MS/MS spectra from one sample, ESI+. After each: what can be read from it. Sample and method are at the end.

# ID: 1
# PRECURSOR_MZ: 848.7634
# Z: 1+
237.0840, 0.017
382.2654, 0.014
549.4691, 0.049
549.4899, 0.134 = C35H65O4+
551.4996, 0.076
563.5272, 0.017
574.4862, 0.017
575.5015, 0.342 = C37H67O4+
577.5114, 0.182
577.5450, 0.014
589.5146, 0.041
603.5403, 0.040
647.5458, 0.087 = C40H73NO5+•
681.6047, 0.014 = C42H81O6+
788.5361, 0.041
790.6360, 0.030
831.8004, 0.031
848.7679, 1.000 = C53H102NO6+ precursor
Interpretation: The ion is C53H102NO6+. tR 11.6 min.

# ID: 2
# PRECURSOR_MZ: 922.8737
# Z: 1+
523.4756, 0.020 = C33H63O4+
537.4863, 0.056 = C34H65O4+
551.5044, 0.051 = C35H67O4+
565.5070, 0.014
565.5350, 0.015
579.5373, 0.019 = C37H71O4+
607.5785, 0.028
621.5789, 0.124 = C40H77O4+
625.5383, 0.011 = C38H73O6+
635.5985, 0.058 = C41H79O4+
649.4783, 0.011
649.6058, 0.226
663.6288, 0.076 = C43H83O4+
677.6422, 0.064 = C44H85O4+
837.6497, 0.010
922.8685, 1.000
Interpretation: Formula only (level 4): ion C58H116NO6+; adduct uncertain. tR 11.5 min.

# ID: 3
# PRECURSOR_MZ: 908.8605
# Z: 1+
607.5634, 1.000 = C39H75O4+
908.8599, 0.982 = C57H114NO6+ precursor
Interpretation: Ion formula probably C57H114NO6+. tR 15.9 min.

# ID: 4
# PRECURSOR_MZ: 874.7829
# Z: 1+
217.0184, 0.223
573.4792, 0.028
575.4993, 0.276
577.5168, 0.233 = C37H69O4+
601.5179, 0.277 = C39H69O4+
603.5197, 0.081
619.5267, 0.019 = C39H71O5+
647.5501, 0.028
680.6174, 0.475 = C42H82NO5+
770.5251, 0.020
812.4850, 0.030
814.5080, 0.033
839.7480, 0.020 = C55H99O5+ (loss of H2O + NH3)
857.7614, 0.050 = C55H101O6+ (loss of NH3)
874.7805, 1.000 = C55H104NO6+ precursor
Interpretation: The ion is C55H104NO6+. tR 14.2 min.

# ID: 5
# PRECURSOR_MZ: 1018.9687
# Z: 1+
577.5206, 0.016 = C37H69O4+
605.5477, 0.081 = C39H73O4+
633.5837, 0.067 = C41H77O4+
661.6111, 0.254 = C43H81O4+
689.6447, 0.065 = C45H85O4+
717.6749, 0.087 = C47H89O4+
719.6874, 0.228 = C47H91O4+
745.7017, 0.027
1018.9705, 1.000 = C65H128NO6+ precursor
Interpretation: [M+NH4]+ of TG 62:1, C65H124O6 (rule-based lipid annotation). tR 12.3 min.

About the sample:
Sample origin: Homo sapiens
Clinical group: bipolar disorder (type I)
Method: positive mode QTOF
Material: fasted plasma
Title: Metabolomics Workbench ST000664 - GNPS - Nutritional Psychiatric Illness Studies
